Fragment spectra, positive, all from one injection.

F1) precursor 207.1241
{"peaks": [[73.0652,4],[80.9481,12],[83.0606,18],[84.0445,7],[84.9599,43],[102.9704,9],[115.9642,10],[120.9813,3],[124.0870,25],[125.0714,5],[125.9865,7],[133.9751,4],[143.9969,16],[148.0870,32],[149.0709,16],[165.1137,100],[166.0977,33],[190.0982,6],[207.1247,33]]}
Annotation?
The ion is C10H15N4O+. Elutes at 574 s.
Assigned peaks: 73.0652 C4H9O+ | 83.0606 C4H7N2+ | 84.0445 C4H6NO+ | 124.0870 C6H10N3+ (loss of C4H5NO) | 125.0714 C6H9N2O+ (loss of C4H6N2) | 148.0870 C8H10N3+ (loss of C2H5NO) | 149.0709 C8H9N2O+ (loss of C2H6N2) | 165.1137 C8H13N4+ (loss of C2H2O) | 166.0977 C8H12N3O+ (loss of C2H3N) | 190.0982 C10H12N3O+ (loss of NH3) | 207.1247 C10H15N4O+ (precursor)

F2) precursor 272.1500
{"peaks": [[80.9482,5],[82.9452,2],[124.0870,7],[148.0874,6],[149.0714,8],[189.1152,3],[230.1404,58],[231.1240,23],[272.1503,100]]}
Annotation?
The ion is C14H18N5O+. Another ion of the same compound would help confirm this. Elutes at 588 s.
Assigned peaks: 124.0870 C6H10N3+ | 148.0874 C8H10N3+ | 149.0714 C8H9N2O+ | 230.1404 C12H16N5+ (loss of C2H2O) | 231.1240 C12H15N4O+ (loss of C2H3N) | 272.1503 C14H18N5O+ (precursor)

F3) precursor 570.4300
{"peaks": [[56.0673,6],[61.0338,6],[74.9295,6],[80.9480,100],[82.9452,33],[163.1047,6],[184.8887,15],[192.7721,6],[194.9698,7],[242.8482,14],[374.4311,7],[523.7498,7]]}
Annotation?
Not annotated. Elutes at 591 s.

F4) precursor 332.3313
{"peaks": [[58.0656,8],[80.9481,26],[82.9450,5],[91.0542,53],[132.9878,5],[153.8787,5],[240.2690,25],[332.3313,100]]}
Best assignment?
[M]+ of C23H42N: Benzyl-dimethyl-tetradecylammonium, CCCCCCCCCCCCCC[N+](C)(C)Cc1ccccc1, or an isomer much like it. Class: Benzene and substituted derivatives. Elutes at 573 s.
Ranked candidates for C23H42N [M]+: Benzyl-dimethyl-tetradecylammonium, CCCCCCCCCCCCCC[N+](C)(C)Cc1ccccc1 (0.49) | not listed (0.51)
Assigned peaks: 58.0656 C3H8N+ | 91.0542 C7H7+ | 240.2690 C16H34N+ (loss of C7H8) | 332.3313 C23H42N+ (precursor)

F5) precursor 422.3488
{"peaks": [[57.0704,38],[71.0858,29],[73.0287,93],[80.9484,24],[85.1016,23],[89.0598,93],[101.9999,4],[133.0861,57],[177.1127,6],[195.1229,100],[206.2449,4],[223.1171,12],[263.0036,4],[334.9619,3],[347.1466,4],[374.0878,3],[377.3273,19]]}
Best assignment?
C22H48NO6+; most likely C22H44O6 as [M+NH4]+. No structure assigned. Elutes at 570 s.
Ranked candidates for C22H44O6 [M+NH4]+: CCCCCCCCCCCCCOCCOCCOCCOCCOC=O (in silico) (0.20) | not listed (0.80)
Assigned peaks: 57.0704 C4H9+ | 71.0858 C5H11+ | 73.0287 C3H5O2+ | 85.1016 C6H13+ | 195.1229 C8H19O5+ | 223.1171 C9H19O6+ | 377.3273 C21H45O5+ (loss of CH3NO)

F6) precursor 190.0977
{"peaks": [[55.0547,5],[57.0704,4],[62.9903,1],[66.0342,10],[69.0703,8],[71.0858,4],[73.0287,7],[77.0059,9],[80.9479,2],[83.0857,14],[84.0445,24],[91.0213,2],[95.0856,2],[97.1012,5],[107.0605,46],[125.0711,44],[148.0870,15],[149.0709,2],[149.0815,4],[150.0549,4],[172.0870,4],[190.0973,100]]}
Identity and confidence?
The ion is C10H12N3O+. Elutes at 580 s.
Assigned peaks: 55.0547 C4H7+ | 57.0704 C4H9+ | 66.0342 C4H4N+ | 69.0703 C5H9+ | 84.0445 C4H6NO+ | 107.0605 C6H7N2+ (loss of C4H5NO) | 125.0711 C6H9N2O+ (loss of C4H3N) | 148.0870 C8H10N3+ (loss of C2H2O) | 149.0709 C8H9N2O+ (loss of C2H3N) | 172.0870 C10H10N3+ (loss of H2O) | 190.0973 C10H12N3O+ (precursor)

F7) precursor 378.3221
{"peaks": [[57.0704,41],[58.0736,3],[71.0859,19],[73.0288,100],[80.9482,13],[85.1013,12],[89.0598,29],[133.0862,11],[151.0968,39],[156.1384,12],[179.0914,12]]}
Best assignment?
C20H44NO5+; most likely C20H40O5 as [M+NH4]+. No structure assigned. Elutes at 571 s.
Ranked candidates for C20H40O5 [M+NH4]+: CCCCCCCCCCCCCOCCOCCOCCOC=O (in silico) (0.17) | not listed (0.83)
Assigned peaks: 57.0704 C4H9+ | 71.0859 C5H11+ | 73.0288 C3H5O2+ | 85.1013 C6H13+ | 151.0968 C6H15O4+ | 156.1384 C9H18NO+ | 179.0914 C7H15O5+

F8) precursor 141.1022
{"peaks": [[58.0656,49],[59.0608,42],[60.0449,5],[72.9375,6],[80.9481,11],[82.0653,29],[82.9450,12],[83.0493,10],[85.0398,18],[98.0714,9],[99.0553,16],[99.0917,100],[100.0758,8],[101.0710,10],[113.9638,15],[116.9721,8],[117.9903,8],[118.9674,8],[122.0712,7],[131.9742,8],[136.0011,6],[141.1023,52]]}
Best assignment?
C7H13N2O+; most likely C7H12N2O as [M+H]+. No structure assigned. Elutes at 587 s.
Assigned peaks: 58.0656 C3H8N+ (loss of C4H5NO) | 59.0608 C2H7N2+ (loss of C5H6O) | 60.0449 C2H6NO+ (loss of C5H7N) | 82.0653 C5H8N+ (loss of C2H5NO) | 83.0493 C5H7O+ (loss of C2H6N2) | 85.0398 C3H5N2O+ (loss of C4H8) | 99.0553 C4H7N2O+ (loss of C3H6) | 99.0917 C5H11N2+ (loss of C2H2O) | 100.0758 C5H10NO+ (loss of C2H3N) | 101.0710 C4H9N2O+ (loss of C3H4) | 141.1023 C7H13N2O+ (precursor)

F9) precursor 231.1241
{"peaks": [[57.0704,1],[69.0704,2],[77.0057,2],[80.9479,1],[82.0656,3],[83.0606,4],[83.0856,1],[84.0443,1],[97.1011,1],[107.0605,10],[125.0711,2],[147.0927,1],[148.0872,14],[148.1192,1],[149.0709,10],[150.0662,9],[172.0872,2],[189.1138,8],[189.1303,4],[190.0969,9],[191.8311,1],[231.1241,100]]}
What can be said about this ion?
The ion is C12H15N4O+. Elutes at 578 s.
Assigned peaks: 57.0704 C4H9+ | 69.0704 C5H9+ | 82.0656 C5H8N+ | 83.0606 C4H7N2+ | 83.0856 C6H11+ | 84.0443 C4H6NO+ | 107.0605 C6H7N2+ | 125.0711 C6H9N2O+ | 147.0927 C9H11N2+ (loss of C3H4N2O) | 148.0872 C8H10N3+ (loss of C4H5NO) | 149.0709 C8H9N2O+ (loss of C4H6N2) | 150.0662 C7H8N3O+ (loss of C5H7N) | 172.0872 C10H10N3+ (loss of C2H5NO) | 189.1138 C10H13N4+ (loss of C2H2O) | 190.0969 C10H12N3O+ (loss of C2H3N) | 231.1241 C12H15N4O+ (precursor)

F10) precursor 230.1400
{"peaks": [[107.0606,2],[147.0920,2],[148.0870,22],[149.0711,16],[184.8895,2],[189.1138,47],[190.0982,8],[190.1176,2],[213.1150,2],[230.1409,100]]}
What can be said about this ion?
The ion is C12H16N5+. Elutes at 589 s.
Assigned peaks: 107.0606 C6H7N2+ | 148.0870 C8H10N3+ (loss of C4H6N2) | 189.1138 C10H13N4+ (loss of C2H3N) | 213.1150 C12H13N4+ (loss of NH3) | 230.1409 C12H16N5+ (precursor)

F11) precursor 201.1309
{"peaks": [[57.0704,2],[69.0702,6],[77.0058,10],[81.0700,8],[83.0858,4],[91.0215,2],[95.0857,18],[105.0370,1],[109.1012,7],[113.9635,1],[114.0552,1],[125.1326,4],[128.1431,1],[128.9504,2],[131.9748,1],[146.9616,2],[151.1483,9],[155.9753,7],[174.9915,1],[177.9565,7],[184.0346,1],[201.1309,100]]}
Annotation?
The ion is C11H21OS+. Elutes at 677 s.
Assigned peaks: 57.0704 C4H9+ | 69.0702 C5H9+ | 77.0058 C2H5OS+ | 81.0700 C6H9+ | 83.0858 C6H11+ | 91.0215 C3H7OS+ | 95.0857 C7H11+ | 105.0370 C4H9OS+ (loss of C7H12) | 109.1012 C8H13+ (loss of C3H8OS) | 125.1326 C9H17+ (loss of C2H4OS) | 151.1483 C11H19+ (loss of H2OS) | 201.1309 C11H21OS+ (precursor)

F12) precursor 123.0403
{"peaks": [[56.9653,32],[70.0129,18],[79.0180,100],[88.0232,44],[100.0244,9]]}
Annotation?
Unknown. Elutes at 609 s.

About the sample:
MS platform: Q Exactive
Run type: blank
Method: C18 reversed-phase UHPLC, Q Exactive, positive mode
Title: EMP 500 Metabolomics
